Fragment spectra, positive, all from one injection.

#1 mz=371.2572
• m/z 55.054 I 12 C4H7+
• m/z 81.070 I 19 C6H9+
• m/z 93.070 I 17 C7H9+
• m/z 95.085 I 34 C7H11+
• m/z 105.070 I 15 C8H9+
• m/z 131.085 I 13 C10H11+
• m/z 143.086 I 13 C11H11+
• m/z 145.101 I 16 C11H13+
• m/z 155.085 I 13 C12H11+
• m/z 157.101 I 18 C12H13+
• m/z 159.117 I 16 C12H15+
• m/z 183.116 I 12 C14H15+
• m/z 197.132 I 16 C15H17+
• m/z 211.148 I 31 C16H19+
• m/z 237.163 I 13
• m/z 252.186 I 19 C19H24+•
• m/z 253.195 I 19 C19H25+
• m/z 255.174 I 15
• m/z 270.198 I 30
• m/z 335.236 I 27 C24H31O+
• m/z 353.247 I 100 C24H33O2+
• m/z 371.257 I 97 C24H35O3+ precursor
-> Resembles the [M+H-2H2O]+ spectrum of Muricholic acid (CC(CCC(=O)O)C1CCC2C3C(O)C(O)C4CC(O)CCC4(C)C3CCC12C, m/z 373.2737); the precursor differs by -H2. Ion formula C24H35O3+. The link is tentative. RT 5.3 min.

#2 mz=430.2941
• m/z 67.054 I 15 C5H7+
• m/z 76.039 I 100 C2H6NO2+
• m/z 81.070 I 25 C6H9+
• m/z 85.065 I 17 C5H9O+
• m/z 93.070 I 17 C7H9+
• m/z 95.085 I 24 C7H11+
• m/z 105.070 I 29 C8H9+
• m/z 107.085 I 22 C8H11+
• m/z 109.101 I 13 C8H13+
• m/z 119.085 I 25 C9H11+
• m/z 133.101 I 20
• m/z 145.101 I 23 C11H13+
• m/z 147.117 I 22 C11H15+
• m/z 157.101 I 16 C12H13+
• m/z 159.117 I 32 C12H15+
• m/z 161.132 I 24 C12H17+
• m/z 173.133 I 16 C13H17+
• m/z 319.241 I 29 C24H31+
• m/z 337.252 I 59 C24H33O+
• m/z 355.263 I 20 C24H35O2+
• m/z 412.284 I 64 C26H38NO3+
• m/z 430.294 I 65 C26H40NO4+ precursor
-> Composition C26H40NO4+; not identified further. Class: Steroids and steroid derivatives. (p = 1.00). RT 5.3 min.

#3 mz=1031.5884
• m/z 81.070 I 9 C6H9+
• m/z 93.070 I 8 C7H9+
• m/z 95.085 I 9 C7H11+
• m/z 105.070 I 10 C8H9+
• m/z 107.085 I 7 C8H11+
• m/z 108.011 I 8 C2H6NO2S+
• m/z 119.085 I 9 C9H11+
• m/z 121.101 I 6 C9H13+
• m/z 126.022 I 100 C2H8NO3S+
• m/z 131.085 I 6 C10H11+
• m/z 133.101 I 8
• m/z 145.101 I 8 C11H13+
• m/z 147.117 I 10 C11H15+
• m/z 159.117 I 16 C12H15+
• m/z 161.132 I 10 C12H17+
• m/z 173.132 I 6 C13H17+
• m/z 199.148 I 6 C15H19+
• m/z 337.252 I 14
• m/z 355.262 I 7 C24H35O2+
• m/z 462.266 I 30 C26H40NO4S+
• m/z 480.277 I 87
• m/z 498.287 I 10
-> Composition C52H91N2O14S2+; not identified further. Class: Steroids and steroid derivatives. (p = 1.00). RT 5.3 min.
Possible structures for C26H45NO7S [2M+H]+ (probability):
taurohyocholic acid, CC(CCC(=O)NCCS(=O)(=O)O)C1CCC2C3C(O)C(O)C4CC(O)CCC4(C)C3CCC12C, p=0.30
something else, p=0.70

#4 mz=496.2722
• m/z 81.070 I 7 C6H9+
• m/z 93.070 I 6 C7H9+
• m/z 95.085 I 8 C7H11+
• m/z 105.070 I 8 C8H9+
• m/z 107.085 I 6 C8H11+
• m/z 108.011 I 8 C2H6NO2S+
• m/z 119.085 I 5 C9H11+
• m/z 121.101 I 5 C9H13+
• m/z 126.022 I 100 C2H8NO3S+
• m/z 131.085 I 6 C10H11+
• m/z 133.101 I 6
• m/z 143.085 I 5 C11H11+
• m/z 145.101 I 7 C11H13+
• m/z 147.117 I 7 C11H15+
• m/z 157.101 I 8 C12H13+
• m/z 159.117 I 9 C12H15+
• m/z 335.236 I 16 C24H31O+
• m/z 353.247 I 15 C24H33O2+
• m/z 371.257 I 8 C24H35O3+
• m/z 460.250 I 14 C26H38NO4S+
• m/z 478.259 I 17
• m/z 496.271 I 15 C26H42NO6S+ precursor
-> Composition C26H42NO6S+; not identified further. (p = 1.00). RT 5.4 min.

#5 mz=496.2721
• m/z 67.054 I 5 C5H7+
• m/z 81.070 I 7 C6H9+
• m/z 93.070 I 8 C7H9+
• m/z 95.085 I 9 C7H11+
• m/z 105.070 I 9 C8H9+
• m/z 107.085 I 7 C8H11+
• m/z 108.011 I 6 C2H6NO2S+
• m/z 119.085 I 7 C9H11+
• m/z 126.022 I 100 C2H8NO3S+
• m/z 131.085 I 5 C10H11+
• m/z 133.101 I 6
• m/z 145.101 I 7 C11H13+
• m/z 147.117 I 7 C11H15+
• m/z 157.101 I 7 C12H13+
• m/z 159.117 I 8 C12H15+
• m/z 171.116 I 5 C13H15+
• m/z 335.237 I 17 C24H31O+
• m/z 353.247 I 13 C24H33O2+
• m/z 371.257 I 7 C24H35O3+
• m/z 460.249 I 14
• m/z 478.260 I 15 C26H40NO5S+
• m/z 496.271 I 15 C26H42NO6S+ precursor
-> Composition C26H42NO6S+; not identified further. (p = 1.00). RT 5.3 min.

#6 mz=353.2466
• m/z 81.070 I 9 C6H9+
• m/z 93.070 I 8 C7H9+
• m/z 95.085 I 11 C7H11+
• m/z 105.070 I 8 C8H9+
• m/z 129.070 I 21 C10H9+
• m/z 131.085 I 8 C10H11+
• m/z 143.086 I 13 C11H11+
• m/z 145.101 I 8 C11H13+
• m/z 155.085 I 16 C12H11+
• m/z 157.101 I 12 C12H13+
• m/z 169.101 I 14 C13H13+
• m/z 170.109 I 13 C13H14+•
• m/z 183.116 I 9 C14H15+
• m/z 196.125 I 8 C15H16+•
• m/z 197.133 I 8 C15H17+
• m/z 211.148 I 35 C16H19+
• m/z 237.163 I 8 C18H21+
• m/z 252.187 I 10 C19H24+•
• m/z 253.158 I 12 C18H21O+
• m/z 271.169 I 11 C18H23O2+
• m/z 335.236 I 20 C24H31O+
• m/z 353.247 I 100 C24H33O2+ precursor
-> Composition C24H33O2+; not identified further. May be an in-source fragment. (p = 0.91). RT 5.3 min.

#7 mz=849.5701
• m/z 70.065 I 8
• m/z 81.070 I 6 C6H9+
• m/z 84.081 I 8
• m/z 95.085 I 22 C7H11+
• m/z 107.086 I 6 C8H11+
• m/z 121.101 I 8 C9H13+
• m/z 131.086 I 6 C10H11+
• m/z 145.101 I 9 C11H13+
• m/z 147.117 I 6 C11H15+
• m/z 157.101 I 8 C12H13+
• m/z 159.117 I 8 C12H15+
• m/z 185.132 I 6 C14H17+
• m/z 197.132 I 9 C15H17+
• m/z 211.148 I 12 C16H19+
• m/z 252.187 I 8
• m/z 253.195 I 6 C19H25+
• m/z 270.198 I 7
• m/z 335.237 I 23 C24H31O+
• m/z 353.247 I 82 C24H33O2+
• m/z 371.257 I 100 C24H35O3+
• m/z 389.268 I 51 C24H37O4+
• m/z 407.279 I 7 C24H39O5+
-> Composition C48H81O12+; not identified further. (p = 1.00). RT 5.3 min.
Possible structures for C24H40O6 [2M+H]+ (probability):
CC(CCC(=O)O)C1CCC2C3C(O)C(O)C4CC(O)CCC4(C)C3CC(O)C12C, p=0.30
1beta-Hydroxycholic acid, CC(CCC(=O)O)C1CCC2C3C(O)CC4CC(O)CC(O)C4(C)C3CC(O)C12C, p=0.07
2b-Hydroxycholate, CC(CCC(=O)O)C1CCC2C3C(O)CC4CC(O)C(O)CC4(C)C3CC(O)C12C, p=0.06
CC(CCC(=O)O)C1CCC2C3C(O)CC4(O)CC(O)CCC4(C)C3CC(O)C12C, p=0.04
something else, p=0.53

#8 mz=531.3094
• m/z 67.054 I 7
• m/z 81.070 I 10 C6H9+
• m/z 93.070 I 7 C7H9+
• m/z 95.086 I 12 C7H11+
• m/z 105.070 I 10 C8H9+
• m/z 107.085 I 7 C8H11+
• m/z 108.011 I 6 C2H6NO2S+
• m/z 119.085 I 8 C9H11+
• m/z 126.022 I 99 C2H8NO3S+
• m/z 131.086 I 7 C10H11+
• m/z 145.101 I 6 C11H13+
• m/z 147.117 I 7 C11H15+
• m/z 157.101 I 8
• m/z 159.117 I 11 C12H15+
• m/z 197.132 I 6
• m/z 317.225 I 6
• m/z 335.236 I 19
• m/z 353.246 I 16
• m/z 371.257 I 7 C24H35O3+
• m/z 460.250 I 22 C26H38NO4S+
• m/z 478.261 I 46 C26H40NO5S+
• m/z 496.272 I 100 C26H42NO6S+
-> Level 3: related to the [M+NH4]+ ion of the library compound, CC(CCC(=O)O)C1CCC2C3C(O)CC4CC(NCCS(=O)(=O)O)CCC4(C)C3CCC12C, with +O -H2 (+13.9793 Da). Formula C26H43NO7S, [M+NH4]+. Most simply CH2 oxidized to a carbonyl, position undetermined. The link is tentative. RT 5.2 min.

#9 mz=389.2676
• m/z 81.070 I 13 C6H9+
• m/z 93.070 I 14 C7H9+
• m/z 95.085 I 28 C7H11+
• m/z 105.070 I 15 C8H9+
• m/z 107.086 I 12 C8H11+
• m/z 119.086 I 11 C9H11+
• m/z 131.085 I 10 C10H11+
• m/z 133.101 I 11
• m/z 143.086 I 10 C11H11+
• m/z 145.101 I 14 C11H13+
• m/z 147.117 I 11 C11H15+
• m/z 157.101 I 14 C12H13+
• m/z 159.117 I 17 C12H15+
• m/z 169.101 I 9 C13H13+
• m/z 175.111 I 9 C12H15O+
• m/z 197.133 I 10 C15H17+
• m/z 211.148 I 15 C16H19+
• m/z 317.225 I 9 C24H29+
• m/z 335.236 I 30 C24H31O+
• m/z 353.247 I 100 C24H33O2+
• m/z 371.257 I 66 C24H35O3+
• m/z 389.267 I 16 C24H37O4+ precursor
-> Composition C24H37O4+; not identified further. May be an in-source fragment. (p = 1.00). RT 5.3 min.

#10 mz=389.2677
• m/z 81.070 I 15 C6H9+
• m/z 93.070 I 15 C7H9+
• m/z 95.086 I 37 C7H11+
• m/z 105.070 I 13 C8H9+
• m/z 107.086 I 13 C8H11+
• m/z 129.070 I 13 C10H9+
• m/z 131.085 I 14 C10H11+
• m/z 143.085 I 12 C11H11+
• m/z 145.101 I 16 C11H13+
• m/z 155.086 I 16 C12H11+
• m/z 157.101 I 15 C12H13+
• m/z 169.101 I 17 C13H13+
• m/z 185.133 I 11 C14H17+
• m/z 211.148 I 39 C16H19+
• m/z 237.164 I 17
• m/z 252.187 I 21 C19H24+•
• m/z 253.194 I 16 C19H25+
• m/z 255.174 I 19 C18H23O+
• m/z 270.198 I 32 C19H26O+•
• m/z 335.236 I 31 C24H31O+
• m/z 353.247 I 100 C24H33O2+
• m/z 371.257 I 84 C24H35O3+
-> Composition C24H37O4+; not identified further. Class: Steroids and steroid derivatives. May be an in-source fragment. (p = 1.00). RT 5.3 min.

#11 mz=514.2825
• m/z 81.070 I 12 C6H9+
• m/z 93.070 I 13 C7H9+
• m/z 95.085 I 17 C7H11+
• m/z 105.070 I 12 C8H9+
• m/z 107.085 I 13 C8H11+
• m/z 119.086 I 11 C9H11+
• m/z 121.101 I 9 C9H13+
• m/z 126.022 I 100 C2H8NO3S+
• m/z 133.101 I 9
• m/z 143.085 I 9 C11H11+
• m/z 145.101 I 11 C11H13+
• m/z 147.117 I 10 C11H15+
• m/z 157.101 I 14 C12H13+
• m/z 159.117 I 14 C12H15+
• m/z 199.148 I 9 C15H19+
• m/z 209.132 I 9 C16H17+
• m/z 317.226 I 11 C24H29+
• m/z 335.236 I 39 C24H31O+
• m/z 353.246 I 24 C24H33O2+
• m/z 460.251 I 30 C26H38NO4S+
• m/z 478.261 I 52 C26H40NO5S+
• m/z 496.272 I 31 C26H42NO6S+
-> Composition C26H44NO7S+; not identified further. Class: Steroids and steroid derivatives. (p = 1.00). RT 5.2 min.

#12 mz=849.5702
• m/z 81.070 I 7 C6H9+
• m/z 93.070 I 6 C7H9+
• m/z 95.085 I 10 C7H11+
• m/z 105.070 I 6 C8H9+
• m/z 145.101 I 7 C11H13+
• m/z 155.085 I 7 C12H11+
• m/z 157.101 I 6 C12H13+
• m/z 159.117 I 7 C12H15+
• m/z 169.101 I 6 C13H13+
• m/z 171.116 I 6 C13H15+
• m/z 197.132 I 6 C15H17+
• m/z 211.148 I 22 C16H19+
• m/z 252.187 I 9
• m/z 253.195 I 11 C19H25+
• m/z 255.174 I 10 C18H23O+
• m/z 270.197 I 17 C19H26O+•
• m/z 271.171 I 7
• m/z 271.204 I 6 C19H27O+
• m/z 335.236 I 19 C24H31O+
• m/z 353.247 I 73 C24H33O2+
• m/z 371.257 I 100 C24H35O3+
• m/z 389.268 I 22 C24H37O4+
-> Composition C48H81O12+; not identified further. Class: Steroids and steroid derivatives. (p = 0.99). RT 5.3 min.

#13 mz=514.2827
• m/z 67.054 I 7 C5H7+
• m/z 81.070 I 8 C6H9+
• m/z 93.070 I 9 C7H9+
• m/z 95.085 I 11 C7H11+
• m/z 105.070 I 9 C8H9+
• m/z 107.085 I 8 C8H11+
• m/z 108.011 I 7 C2H6NO2S+
• m/z 119.085 I 8 C9H11+
• m/z 124.043 I 18 C3H10NO2S+
• m/z 126.022 I 100 C2H8NO3S+
• m/z 133.101 I 7
• m/z 145.101 I 9 C11H13+
• m/z 147.116 I 7 C11H15+
• m/z 157.101 I 9 C12H13+
• m/z 159.117 I 12 C12H15+
• m/z 197.133 I 7 C15H17+
• m/z 335.236 I 22 C24H31O+
• m/z 353.247 I 17 C24H33O2+
• m/z 371.257 I 9 C24H35O3+
• m/z 460.247 I 19 C23H40O7S+•
• m/z 478.258 I 30
• m/z 496.271 I 31 C26H42NO6S+
-> Likely formula C26H43NO7S ([M+H]+, ion C26H44NO7S+). Class: Steroids and steroid derivatives. (p = 0.94). RT 5.3 min.
Possible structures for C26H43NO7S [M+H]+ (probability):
7-oxo-taurodeoxycholate, CC(CCC(=O)NCCS(=O)(=O)O)C1CCC2C3C(=O)CC4CC(O)CCC4(C)C3CC(O)C12C, p=0.07
CC(CCC(=O)NCCS(=O)(=O)O)C1CCC2C3C(=O)C(O)C4CC(O)CCC4(C)C3CCC12C (in silico), p=0.06
something else, p=0.87

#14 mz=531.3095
• m/z 81.070 I 8 C6H9+
• m/z 93.070 I 7 C7H9+
• m/z 95.086 I 11 C7H11+
• m/z 105.070 I 8 C8H9+
• m/z 107.085 I 10 C8H11+
• m/z 108.012 I 6 C2H6NO2S+
• m/z 109.101 I 6 C8H13+
• m/z 119.086 I 9 C9H11+
• m/z 124.043 I 13 C3H10NO2S+
• m/z 126.022 I 100 C2H8NO3S+
• m/z 133.101 I 8
• m/z 145.101 I 8 C11H13+
• m/z 147.117 I 10 C11H15+
• m/z 157.101 I 7 C12H13+
• m/z 159.117 I 13 C12H15+
• m/z 317.227 I 7 C24H29+
• m/z 335.236 I 20
• m/z 353.246 I 18
• m/z 371.257 I 9 C24H35O3+
• m/z 460.250 I 17 C26H38NO4S+
• m/z 478.259 I 43
• m/z 496.271 I 96 C26H42NO6S+
-> Likely formula C26H43NO7S ([M+NH4]+, ion C26H47N2O7S+). Class: Steroids and steroid derivatives. (p = 0.97). RT 5.4 min.
Possible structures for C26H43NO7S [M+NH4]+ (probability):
7-oxo-taurodeoxycholate, CC(CCC(=O)NCCS(=O)(=O)O)C1CCC2C3C(=O)CC4CC(O)CCC4(C)C3CC(O)C12C, p=0.17
CC(CCC(=O)NCCS(=O)(=O)O)C1CCC2C3C(=O)C(O)C4CC(O)CCC4(C)C3CCC12C (in silico), p=0.09
something else, p=0.74

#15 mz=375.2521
• m/z 81.070 I 10 C6H9+
• m/z 93.070 I 13 C7H9+
• m/z 95.085 I 13 C7H11+
• m/z 105.070 I 13 C8H9+
• m/z 107.085 I 13 C8H11+
• m/z 119.085 I 10 C9H11+
• m/z 143.085 I 11 C11H11+
• m/z 145.101 I 11 C11H13+
• m/z 157.101 I 12 C12H13+
• m/z 159.116 I 11 C12H15+
• m/z 169.101 I 16 C13H13+
• m/z 171.117 I 20 C13H15+
• m/z 185.132 I 11 C14H17+
• m/z 197.132 I 10
• m/z 211.148 I 16
• m/z 253.195 I 12
• m/z 257.153 I 18 C17H21O2+
• m/z 279.211 I 15 C21H27+
• m/z 293.226 I 25 C22H29+
• m/z 321.221 I 29 C23H29O+
• m/z 339.231 I 100 C23H31O2+
• m/z 357.242 I 40 C23H33O3+
-> Level 3: C23H34O4 | [M+H]+ | Digitoxigenin or isomer | C12CCC3C(CCC4(C)C(C5=CC(=O)OC5)CCC34O)C1(C)CCC(O)C2. Belongs to Lipids and lipid-like molecules / Steroids and steroid derivatives. RT 5.3 min.

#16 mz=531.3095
• m/z 81.070 I 10 C6H9+
• m/z 93.070 I 6 C7H9+
• m/z 95.085 I 11 C7H11+
• m/z 105.070 I 7 C8H9+
• m/z 107.086 I 8 C8H11+
• m/z 108.011 I 7 C2H6NO2S+
• m/z 119.085 I 8 C9H11+
• m/z 121.102 I 6 C9H13+
• m/z 124.043 I 8 C3H10NO2S+
• m/z 126.022 I 100 C2H8NO3S+
• m/z 133.102 I 6
• m/z 145.101 I 7 C11H13+
• m/z 147.117 I 7 C11H15+
• m/z 157.101 I 7 C12H13+
• m/z 159.117 I 11 C12H15+
• m/z 171.116 I 6 C13H15+
• m/z 175.111 I 7 C12H15O+
• m/z 335.237 I 18
• m/z 353.247 I 15
• m/z 460.248 I 13 C23H40O7S+•
• m/z 478.258 I 31
• m/z 496.272 I 89 C26H42NO6S+
-> Likely formula C26H43NO7S ([M+NH4]+, ion C26H47N2O7S+). Class: Steroids and steroid derivatives. (p = 0.97). RT 5.3 min.
Possible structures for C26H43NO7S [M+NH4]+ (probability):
7-oxo-taurodeoxycholate, CC(CCC(=O)NCCS(=O)(=O)O)C1CCC2C3C(=O)CC4CC(O)CCC4(C)C3CC(O)C12C, p=0.17
CC(CCC(=O)NCCS(=O)(=O)O)C1CCC2C3C(=O)C(O)C4CC(O)CCC4(C)C3CCC12C (in silico), p=0.09
something else, p=0.74

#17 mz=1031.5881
• m/z 81.070 I 7 C6H9+
• m/z 93.070 I 6 C7H9+
• m/z 95.085 I 7 C7H11+
• m/z 105.070 I 8 C8H9+
• m/z 107.085 I 6 C8H11+
• m/z 108.011 I 8 C2H6NO2S+
• m/z 119.085 I 8 C9H11+
• m/z 126.022 I 100 C2H8NO3S+
• m/z 133.101 I 6
• m/z 145.101 I 7 C11H13+
• m/z 147.117 I 9 C11H15+
• m/z 159.117 I 14 C12H15+
• m/z 161.132 I 9 C12H17+
• m/z 173.132 I 6 C13H17+
• m/z 199.148 I 5 C15H19+
• m/z 208.064 I 5 C7H14NO4S+
• m/z 319.241 I 7
• m/z 337.252 I 15
• m/z 355.262 I 7 C24H35O2+
• m/z 462.266 I 35 C26H40NO4S+
• m/z 480.277 I 95 C26H42NO5S+
• m/z 498.287 I 12
-> Composition C52H91N2O14S2+; not identified further. Class: Steroids and steroid derivatives. (p = 1.00). RT 5.3 min.
Possible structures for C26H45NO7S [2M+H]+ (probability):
taurohyocholic acid, CC(CCC(=O)NCCS(=O)(=O)O)C1CCC2C3C(O)C(O)C4CC(O)CCC4(C)C3CCC12C, p=0.30
something else, p=0.70

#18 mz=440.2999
• m/z 81.070 I 9 C6H9+
• m/z 93.070 I 8 C7H9+
• m/z 95.085 I 13 C7H11+
• m/z 105.070 I 12 C8H9+
• m/z 107.086 I 10 C8H11+
• m/z 119.086 I 7 C9H11+
• m/z 133.101 I 7
• m/z 143.085 I 7 C11H11+
• m/z 145.101 I 10 C11H13+
• m/z 147.117 I 8 C11H15+
• m/z 155.070 I 7
• m/z 155.085 I 7
• m/z 157.101 I 10 C12H13+
• m/z 159.117 I 9 C12H15+
• m/z 171.116 I 7 C13H15+
• m/z 209.132 I 17
• m/z 309.184 I 18
• m/z 333.220 I 17
• m/z 351.231 I 47 C24H31O2+
• m/z 369.241 I 100 C24H33O3+
• m/z 387.252 I 59 C24H35O4+
• m/z 405.262 I 10
-> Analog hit: 3-Dehydrocholic acid | CC(CCC(=O)O)C1CCC2C3C(O)CC4CC(=O)CCC4(C)C3CC(O)C12C | [M+NH4]+ | delta +15.9949 | +O. Ion C24H42NO6+, neutral C24H38O6. The scaffold is a hypothesis. RT 5.4 min.

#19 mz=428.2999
• m/z 81.070 I 5 C6H9+
• m/z 95.085 I 9 C7H11+
• m/z 107.085 I 6 C8H11+
• m/z 145.101 I 6 C11H13+
• m/z 159.117 I 6 C12H15+
• m/z 169.101 I 8 C13H13+
• m/z 170.109 I 10
• m/z 171.117 I 13 C13H15+
• m/z 183.117 I 6 C14H15+
• m/z 185.132 I 6 C14H17+
• m/z 197.133 I 6 C15H17+
• m/z 211.148 I 11 C16H19+
• m/z 231.138 I 6 C15H19O2+
• m/z 239.144 I 11
• m/z 253.195 I 9
• m/z 257.153 I 15
• m/z 279.210 I 9 C21H27+
• m/z 293.226 I 12 C22H29+
• m/z 321.220 I 28
• m/z 339.231 I 100 C23H31O2+
• m/z 357.241 I 69 C23H33O3+
• m/z 375.252 I 36 C23H35O4+
-> Likely formula C23H38O6 ([M+NH4]+, ion C23H42NO6+). Class: Steroids and steroid derivatives. (p = 0.97). RT 5.3 min.

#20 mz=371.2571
• m/z 67.054 I 10 C5H7+
• m/z 81.070 I 17 C6H9+
• m/z 93.070 I 15 C7H9+
• m/z 95.085 I 21 C7H11+
• m/z 105.070 I 17 C8H9+
• m/z 107.085 I 14 C8H11+
• m/z 119.085 I 14 C9H11+
• m/z 131.085 I 12 C10H11+
• m/z 133.101 I 12
• m/z 143.085 I 12 C11H11+
• m/z 145.101 I 16 C11H13+
• m/z 147.117 I 11 C11H15+
• m/z 157.101 I 19 C12H13+
• m/z 159.117 I 22 C12H15+
• m/z 197.132 I 14 C15H17+
• m/z 211.148 I 18 C16H19+
• m/z 237.163 I 10 C18H21+
• m/z 252.187 I 10 C19H24+•
• m/z 317.228 I 11
• m/z 335.236 I 36 C24H31O+
• m/z 353.246 I 100 C24H33O2+
• m/z 371.257 I 91 C24H35O3+ precursor
-> Composition C24H35O3+; not identified further. Class: Steroids and steroid derivatives. May be an in-source fragment. (p = 1.00). RT 5.4 min.

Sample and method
Source: Mus musculus
Acquired on: Q Exactive
Study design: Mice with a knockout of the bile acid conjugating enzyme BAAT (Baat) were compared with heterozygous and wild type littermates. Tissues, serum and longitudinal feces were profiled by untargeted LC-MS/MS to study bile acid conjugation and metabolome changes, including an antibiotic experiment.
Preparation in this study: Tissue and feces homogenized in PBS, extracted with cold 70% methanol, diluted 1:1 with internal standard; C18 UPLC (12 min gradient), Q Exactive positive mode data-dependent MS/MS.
Extract: 70% methanol
Material: gallbladder
Dataset: BAAT knockout mouse metabolome
